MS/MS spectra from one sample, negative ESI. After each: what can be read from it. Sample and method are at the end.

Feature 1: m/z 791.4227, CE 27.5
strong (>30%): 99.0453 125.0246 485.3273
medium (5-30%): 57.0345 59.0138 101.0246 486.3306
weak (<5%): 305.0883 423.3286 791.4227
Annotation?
Likely formula C42H64O14 ([M-H]-, ion C42H63O14-). Likely class: Prenol lipids. Confidence 0.93.
Fragment ions: m/z 57.0345 C3H5O- | m/z 59.0138 C2H3O2- | m/z 99.0453 C5H7O2- | m/z 101.0246 C4H5O3- | m/z 125.0246 C6H5O3- | m/z 305.0883 C12H17O9- | m/z 485.3273 C30H45O5- | m/z 791.4227 precursor

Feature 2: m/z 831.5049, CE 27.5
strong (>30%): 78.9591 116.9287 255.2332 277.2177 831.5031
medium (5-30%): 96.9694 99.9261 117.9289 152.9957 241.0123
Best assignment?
[M-H]- of PI 16:0_18:3, C43H77O13P (rule-based lipid annotation).
Fragment ions: m/z 78.9591 O3P- | m/z 96.9694 H2O4P- | m/z 152.9957 C3H6O5P- | m/z 241.0123 C6H10O8P- | m/z 255.2332 C16H31O2- | m/z 277.2177 C18H29O2- | m/z 831.5031 precursor

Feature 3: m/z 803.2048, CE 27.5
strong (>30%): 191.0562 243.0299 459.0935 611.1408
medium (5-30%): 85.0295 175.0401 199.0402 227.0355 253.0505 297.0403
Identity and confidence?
Likely formula C37H40O20 ([M-H]-, ion C37H39O20-). Confidence 0.96.
Fragment ions: m/z 85.0295 C4H5O2- | m/z 175.0401 C10H7O3- | m/z 191.0562 C7H11O6- | m/z 199.0402 C12H7O3- | m/z 227.0355 C13H7O4- | m/z 243.0299 C13H7O5- | m/z 253.0505 C15H9O4- | m/z 297.0403 C16H9O6- | m/z 459.0935 C22H19O11- | m/z 611.1408 C30H27O14-

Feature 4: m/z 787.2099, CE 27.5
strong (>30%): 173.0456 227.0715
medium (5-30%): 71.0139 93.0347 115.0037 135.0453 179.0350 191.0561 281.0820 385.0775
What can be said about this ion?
Likely formula C37H40O19 ([M-H]-, ion C37H39O19-). Confidence 0.97.
Fragment ions: m/z 71.0139 C3H3O2- | m/z 93.0347 C6H5O- | m/z 115.0037 C4H3O4- | m/z 135.0453 C8H7O2- | m/z 173.0456 C7H9O5- | m/z 179.0350 C9H7O4- | m/z 191.0561 C7H11O6- | m/z 227.0715 C14H11O3- | m/z 281.0820 C17H13O4- | m/z 385.0775 C16H17O11-

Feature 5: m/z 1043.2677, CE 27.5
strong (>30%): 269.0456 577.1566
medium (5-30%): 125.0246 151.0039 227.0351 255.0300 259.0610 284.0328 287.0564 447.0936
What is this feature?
Composition C48H51O26-; not identified further. Confidence 0.94.
Fragment ions: m/z 125.0246 C6H5O3- | m/z 227.0351 C13H7O4- | m/z 259.0610 C14H11O5- | m/z 269.0456 C15H9O5- | m/z 284.0328 C15H8O6-• | m/z 287.0564 C15H11O6- | m/z 447.0936 C21H19O11- | m/z 577.1566 C27H29O14-

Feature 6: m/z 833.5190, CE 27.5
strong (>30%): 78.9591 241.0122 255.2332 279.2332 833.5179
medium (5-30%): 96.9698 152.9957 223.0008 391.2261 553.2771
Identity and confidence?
Head-group and chain ions give phosphatidylinositol: PI 16:0_18:2, C43H79O13P, [M-H]-.
Fragment ions: m/z 78.9591 O3P- | m/z 96.9698 H2O4P- | m/z 152.9957 C3H6O5P- | m/z 223.0008 C6H8O7P- | m/z 241.0122 C6H10O8P- | m/z 255.2332 C16H31O2- | m/z 279.2332 C18H31O2- | m/z 391.2261 C19H36O6P- | m/z 833.5179 precursor

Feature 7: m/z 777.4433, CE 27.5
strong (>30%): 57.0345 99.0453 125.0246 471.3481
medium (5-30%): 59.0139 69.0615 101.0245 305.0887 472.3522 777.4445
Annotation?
Likely formula C42H66O13 ([M-H]-, ion C42H65O13-). Likely class: Prenol lipids. Confidence 0.97.
Fragment ions: m/z 57.0345 C3H5O- | m/z 59.0139 C2H3O2- | m/z 99.0453 C5H7O2- | m/z 101.0245 C4H5O3- | m/z 125.0246 C6H5O3- | m/z 305.0887 C12H17O9- | m/z 471.3481 C30H47O4- | m/z 777.4445 precursor

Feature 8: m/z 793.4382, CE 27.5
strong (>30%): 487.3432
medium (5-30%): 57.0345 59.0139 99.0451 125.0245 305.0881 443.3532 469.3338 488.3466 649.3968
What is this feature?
Likely formula C42H66O14 ([M-H]-, ion C42H65O14-). Confidence 0.98.
Fragment ions: m/z 57.0345 C3H5O- | m/z 59.0139 C2H3O2- | m/z 99.0451 C5H7O2- | m/z 125.0245 C6H5O3- | m/z 305.0881 C12H17O9- | m/z 443.3532 C29H47O3- | m/z 469.3338 C30H45O4- | m/z 487.3432 C30H47O5- | m/z 649.3968 C36H57O10-

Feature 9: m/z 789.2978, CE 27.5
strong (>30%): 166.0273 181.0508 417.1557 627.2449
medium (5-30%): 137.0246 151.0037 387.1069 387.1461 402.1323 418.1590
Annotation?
Likely formula C39H50O17 ([M-H]-, ion C39H49O17-). Likely class: Lignan glycosides. Confidence 0.99.
Fragment ions: m/z 137.0246 C7H5O3- | m/z 166.0273 C8H6O4-• | m/z 181.0508 C9H9O4- | m/z 387.1461 C21H23O7- | m/z 402.1323 C21H22O8-• | m/z 417.1557 C22H25O8- | m/z 627.2449 C33H39O12-

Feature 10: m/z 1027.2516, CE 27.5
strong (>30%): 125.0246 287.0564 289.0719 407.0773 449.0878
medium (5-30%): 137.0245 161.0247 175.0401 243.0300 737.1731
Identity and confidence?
Composition C51H47O23-; not identified further. Likely class: Flavonoids. Confidence 0.94.
Fragment ions: m/z 125.0246 C6H5O3- | m/z 137.0245 C7H5O3- | m/z 161.0247 C9H5O3- | m/z 175.0401 C10H7O3- | m/z 243.0300 C13H7O5- | m/z 287.0564 C15H11O6- | m/z 289.0719 C15H13O6- | m/z 407.0773 C22H15O8- | m/z 449.0878 C24H17O9- | m/z 737.1731 C36H33O17-

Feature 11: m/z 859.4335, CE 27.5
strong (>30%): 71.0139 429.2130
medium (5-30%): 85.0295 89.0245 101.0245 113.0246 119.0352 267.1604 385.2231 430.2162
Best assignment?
Composition C42H67O18-; not identified further. Confidence 0.99.
Fragment ions: m/z 71.0139 C3H3O2- | m/z 85.0295 C4H5O2- | m/z 89.0245 C3H5O3- | m/z 101.0245 C4H5O3- | m/z 113.0246 C5H5O3- | m/z 119.0352 C4H7O4- | m/z 267.1604 C15H23O4- | m/z 385.2231 C20H33O7- | m/z 429.2130 C21H33O9-

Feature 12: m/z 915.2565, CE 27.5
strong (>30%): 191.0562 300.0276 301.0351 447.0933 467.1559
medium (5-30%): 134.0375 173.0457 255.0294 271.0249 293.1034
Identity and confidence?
Composition C43H47O22-; not identified further. Likely class: Flavonoids. Confidence 0.91.
Fragment ions: m/z 134.0375 C8H6O2-• | m/z 173.0457 C7H9O5- | m/z 191.0562 C7H11O6- | m/z 293.1034 C15H17O6- | m/z 300.0276 C15H8O7-• | m/z 301.0351 C15H9O7- | m/z 447.0933 C21H19O11- | m/z 467.1559 C22H27O11-

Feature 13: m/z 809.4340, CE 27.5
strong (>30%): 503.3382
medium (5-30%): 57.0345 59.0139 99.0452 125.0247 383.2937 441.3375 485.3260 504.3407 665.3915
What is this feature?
Likely formula C42H66O15 ([M-H]-, ion C42H65O15-). Confidence 0.97.
Fragment ions: m/z 57.0345 C3H5O- | m/z 59.0139 C2H3O2- | m/z 99.0452 C5H7O2- | m/z 125.0247 C6H5O3- | m/z 441.3375 C29H45O3- | m/z 503.3382 C30H47O6- | m/z 665.3915 C36H57O11-

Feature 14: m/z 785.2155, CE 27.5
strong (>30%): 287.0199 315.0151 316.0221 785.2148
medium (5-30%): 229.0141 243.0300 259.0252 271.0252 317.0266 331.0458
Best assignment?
Likely formula C34H42O21 ([M-H]-, ion C34H41O21-). Likely class: Flavonoids. Confidence 0.99.
Fragment ions: m/z 243.0300 C13H7O5- | m/z 259.0252 C13H7O6- | m/z 316.0221 C15H8O8-• | m/z 331.0458 C16H11O8- | m/z 785.2148 precursor

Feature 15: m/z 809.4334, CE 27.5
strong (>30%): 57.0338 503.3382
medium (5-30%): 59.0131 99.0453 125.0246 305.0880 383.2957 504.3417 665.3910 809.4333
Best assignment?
Likely formula C42H66O15 ([M-H]-, ion C42H65O15-). Confidence 0.97.
Fragment ions: m/z 57.0338 C3H5O- | m/z 59.0131 C2H3O2- | m/z 99.0453 C5H7O2- | m/z 125.0246 C6H5O3- | m/z 305.0880 C12H17O9- | m/z 383.2957 C26H39O2- | m/z 503.3382 C30H47O6- | m/z 665.3910 C36H57O11- | m/z 809.4333 precursor

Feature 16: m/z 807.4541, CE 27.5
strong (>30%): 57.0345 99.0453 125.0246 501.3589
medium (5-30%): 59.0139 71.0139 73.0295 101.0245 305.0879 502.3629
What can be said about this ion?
Likely formula C43H68O14 ([M-H]-, ion C43H67O14-). Confidence 0.95.
Fragment ions: m/z 57.0345 C3H5O- | m/z 59.0139 C2H3O2- | m/z 71.0139 C3H3O2- | m/z 73.0295 C3H5O2- | m/z 99.0453 C5H7O2- | m/z 101.0245 C4H5O3- | m/z 125.0246 C6H5O3- | m/z 305.0879 C12H17O9- | m/z 501.3589 C31H49O5-

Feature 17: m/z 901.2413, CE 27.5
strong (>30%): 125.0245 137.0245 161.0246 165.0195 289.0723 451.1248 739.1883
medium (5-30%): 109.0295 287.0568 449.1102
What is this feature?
Composition C42H45O22-; not identified further. Likely class: Flavonoids. Confidence 0.98.
Fragment ions: m/z 109.0295 C6H5O2- | m/z 125.0245 C6H5O3- | m/z 137.0245 C7H5O3- | m/z 161.0246 C9H5O3- | m/z 165.0195 C8H5O4- | m/z 287.0568 C15H11O6- | m/z 289.0723 C15H13O6- | m/z 449.1102 C21H21O11- | m/z 451.1248 C21H23O11- | m/z 739.1883 C36H35O17-

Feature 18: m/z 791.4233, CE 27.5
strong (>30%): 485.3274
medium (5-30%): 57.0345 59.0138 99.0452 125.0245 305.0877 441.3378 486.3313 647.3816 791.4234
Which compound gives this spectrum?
Likely formula C42H64O14 ([M-H]-, ion C42H63O14-). Likely class: Prenol lipids. Confidence 0.93.
Fragment ions: m/z 57.0345 C3H5O- | m/z 59.0138 C2H3O2- | m/z 99.0452 C5H7O2- | m/z 125.0245 C6H5O3- | m/z 305.0877 C12H17O9- | m/z 441.3378 C29H45O3- | m/z 485.3274 C30H45O5- | m/z 647.3816 C36H55O10- | m/z 791.4234 precursor

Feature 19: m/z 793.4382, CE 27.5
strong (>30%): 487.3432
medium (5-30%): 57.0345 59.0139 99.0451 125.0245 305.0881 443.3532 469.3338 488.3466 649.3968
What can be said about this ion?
Likely formula C42H66O14 ([M-H]-, ion C42H65O14-). Confidence 0.98.
Fragment ions: m/z 57.0345 C3H5O- | m/z 59.0139 C2H3O2- | m/z 99.0451 C5H7O2- | m/z 125.0245 C6H5O3- | m/z 305.0881 C12H17O9- | m/z 443.3532 C29H47O3- | m/z 469.3338 C30H45O4- | m/z 487.3432 C30H47O5- | m/z 649.3968 C36H57O10-

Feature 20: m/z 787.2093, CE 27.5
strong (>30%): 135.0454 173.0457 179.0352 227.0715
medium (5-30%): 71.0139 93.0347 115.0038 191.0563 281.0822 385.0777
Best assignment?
Likely formula C37H40O19 ([M-H]-, ion C37H39O19-). Confidence 0.97.
Fragment ions: m/z 71.0139 C3H3O2- | m/z 93.0347 C6H5O- | m/z 115.0038 C4H3O4- | m/z 135.0454 C8H7O2- | m/z 173.0457 C7H9O5- | m/z 179.0352 C9H7O4- | m/z 191.0563 C7H11O6- | m/z 227.0715 C14H11O3- | m/z 281.0822 C17H13O4- | m/z 385.0777 C16H17O11-

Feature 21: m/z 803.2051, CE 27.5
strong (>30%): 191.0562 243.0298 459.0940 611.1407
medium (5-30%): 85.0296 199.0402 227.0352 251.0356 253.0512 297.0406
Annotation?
Likely formula C37H40O20 ([M-H]-, ion C37H39O20-). Confidence 0.96.
Fragment ions: m/z 85.0296 C4H5O2- | m/z 191.0562 C7H11O6- | m/z 199.0402 C12H7O3- | m/z 227.0352 C13H7O4- | m/z 243.0298 C13H7O5- | m/z 253.0512 C15H9O4- | m/z 297.0406 C16H9O6- | m/z 459.0940 C22H19O11- | m/z 611.1407 C30H27O14-

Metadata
Organism listed for the study: Schisandra chinensis
Acquired on: Q Exactive
Dataset: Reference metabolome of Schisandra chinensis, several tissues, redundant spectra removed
